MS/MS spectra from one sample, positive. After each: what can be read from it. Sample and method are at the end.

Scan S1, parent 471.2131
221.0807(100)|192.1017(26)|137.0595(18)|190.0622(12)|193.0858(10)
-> Ion formula C25H31N2O7+; adduct and structure open. (p = 0.96).
Assigned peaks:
137.0595 C8H9O2+
190.0622 C11H10O3+•
192.1017 C11H14NO2+
193.0858 C11H13O3+
221.0807 C12H13O4+

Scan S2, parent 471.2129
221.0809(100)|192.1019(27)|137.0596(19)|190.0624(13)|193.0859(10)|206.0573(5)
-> Ion formula C25H31N2O7+; adduct and structure open. (p = 0.96).
Assigned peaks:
137.0596 C8H9O2+
190.0624 C11H10O3+•
192.1019 C11H14NO2+
193.0859 C11H13O3+
221.0809 C12H13O4+

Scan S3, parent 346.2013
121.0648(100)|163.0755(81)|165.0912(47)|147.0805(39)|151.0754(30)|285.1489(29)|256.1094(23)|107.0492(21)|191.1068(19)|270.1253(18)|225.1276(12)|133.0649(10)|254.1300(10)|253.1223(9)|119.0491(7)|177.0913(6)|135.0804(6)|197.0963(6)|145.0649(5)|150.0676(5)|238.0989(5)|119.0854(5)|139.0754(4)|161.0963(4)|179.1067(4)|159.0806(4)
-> Ion formula C20H28NO4+; adduct and structure open. (p = 0.98).
Assigned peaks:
107.0492 C7H7O+
119.0491 C8H7O+
119.0854 C9H11+
121.0648 C8H9O+
133.0649 C9H9O+
135.0804 C9H11O+
139.0754 C8H11O2+
145.0649 C10H9O+
147.0805 C10H11O+
151.0754 C9H11O2+
159.0806 C11H11O+
161.0963 C11H13O+
163.0755 C10H11O2+
165.0912 C10H13O2+
177.0913 C11H13O2+
179.1067 C11H15O2+
191.1068 C12H15O2+
197.0963 C14H13O+
225.1276 C16H17O+
253.1223 C17H17O2+ loss of C3H11NO2
256.1094 C16H16O3+•
270.1253 C17H18O3+•
285.1489 C18H21O3+ loss of C2H7NO

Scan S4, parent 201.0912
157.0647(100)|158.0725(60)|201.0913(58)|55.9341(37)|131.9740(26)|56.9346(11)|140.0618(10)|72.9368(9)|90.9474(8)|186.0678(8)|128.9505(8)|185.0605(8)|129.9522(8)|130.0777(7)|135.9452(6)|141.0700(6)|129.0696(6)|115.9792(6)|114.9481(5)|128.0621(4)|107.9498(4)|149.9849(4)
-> Ion formula C13H13O2+; adduct and structure open. Possibly formed in the source. (p = 0.99).
Assigned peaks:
129.0696 C10H9+ loss of C3H4O2
141.0700 C11H9+ loss of C2H4O2
157.0647 C11H9O+ loss of C2H4O
158.0725 C11H10O+•
201.0913 C13H13O2+ (precursor)

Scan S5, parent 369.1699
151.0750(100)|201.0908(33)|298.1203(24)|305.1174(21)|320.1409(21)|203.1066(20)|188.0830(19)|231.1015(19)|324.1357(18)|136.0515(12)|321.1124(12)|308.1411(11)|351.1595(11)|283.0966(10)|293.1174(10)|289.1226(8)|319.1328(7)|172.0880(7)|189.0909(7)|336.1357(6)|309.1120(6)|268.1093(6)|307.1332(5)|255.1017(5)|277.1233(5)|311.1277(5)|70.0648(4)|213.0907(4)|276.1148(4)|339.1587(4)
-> Ion formula C22H25O5+; adduct and structure open. (p = 1.00).
Assigned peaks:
136.0515 C8H8O2+•
151.0750 C9H11O2+
188.0830 C12H12O2+•
189.0909 C12H13O2+
201.0908 C13H13O2+
203.1066 C13H15O2+
213.0907 C14H13O2+
231.1015 C14H15O3+
255.1017 C16H15O3+
283.0966 C17H15O4+ loss of C5H10O
289.1226 C20H17O2+ loss of C2H8O3
293.1174 C19H17O3+ loss of C3H8O2
298.1203 C18H18O4+•
305.1174 C20H17O3+ loss of C2H8O2
307.1332 C20H19O3+ loss of C2H6O2
308.1411 C20H20O3+•
309.1120 C19H17O4+ loss of C3H8O
311.1277 C19H19O4+ loss of C3H6O
319.1328 C21H19O3+ loss of CH6O2
320.1409 C21H20O3+•
321.1124 C20H17O4+ loss of C2H8O
324.1357 C20H20O4+•
339.1587 C21H23O4+ loss of CH2O
351.1595 C22H23O4+ loss of H2O

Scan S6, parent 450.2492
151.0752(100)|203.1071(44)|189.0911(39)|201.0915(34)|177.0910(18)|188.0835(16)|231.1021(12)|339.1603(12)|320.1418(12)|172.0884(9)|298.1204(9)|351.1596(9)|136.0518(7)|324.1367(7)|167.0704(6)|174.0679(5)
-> Likely formula C24H32O7 ([M+NH4]+, ion C24H36NO7+). Likely class: Furanoid lignans. (p = 0.99).
Structure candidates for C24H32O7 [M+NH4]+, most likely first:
CCOC(c1ccc(OC)c(OC)c1)C1COC(c2ccc(OC)c(OC)c2)C1CO (in silico) 0.07
2,5-bis(3,4-dimethoxyphenyl)-3,4-bis(methoxymethyl)oxolane, COCC1C(c2ccc(OC)c(OC)c2)OC(c2ccc(OC)c(OC)c2)C1COC 0.06
COCC1C(c2ccc(OC)c(OC)c2)c2cc(OC)c(OC)cc2CC1(O)COC 0.03
other 0.84
Assigned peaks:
151.0752 C9H11O2+
167.0704 C9H11O3+
177.0910 C11H13O2+
188.0835 C12H12O2+•
189.0911 C12H13O2+
201.0915 C13H13O2+
203.1071 C13H15O2+
231.1021 C14H15O3+

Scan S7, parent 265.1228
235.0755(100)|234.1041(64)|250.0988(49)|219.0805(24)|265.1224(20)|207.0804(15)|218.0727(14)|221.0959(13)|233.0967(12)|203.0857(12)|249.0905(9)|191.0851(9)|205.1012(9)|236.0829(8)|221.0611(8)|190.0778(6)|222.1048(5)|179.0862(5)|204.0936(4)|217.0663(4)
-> Ion formula C18H17O2+; adduct and structure open. (p = 1.00).
Assigned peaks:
191.0851 C15H11+ loss of C3H6O2
203.0857 C16H11+ loss of C2H6O2
205.1012 C16H13+ loss of C2H4O2
207.0804 C15H11O+ loss of C3H6O
218.0727 C16H10O+•
219.0805 C16H11O+ loss of C2H6O
221.0959 C16H13O+ loss of C2H4O
234.1041 C17H14O+•
235.0755 C16H11O2+ loss of C2H6
249.0905 C17H13O2+ loss of CH4
250.0988 C17H14O2+•
265.1224 C18H17O2+ (precursor)

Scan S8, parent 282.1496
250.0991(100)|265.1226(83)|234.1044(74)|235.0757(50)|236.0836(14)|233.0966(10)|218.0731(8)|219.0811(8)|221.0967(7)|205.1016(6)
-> Ion formula C18H20NO2+; adduct and structure open. (p = 1.00).
Assigned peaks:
205.1016 C16H13+ loss of C2H7NO2
233.0966 C17H13O+ loss of CH7NO
234.1044 C17H14O+•
236.0836 C16H12O2+•
250.0991 C17H14O2+•
265.1226 C18H17O2+ loss of NH3
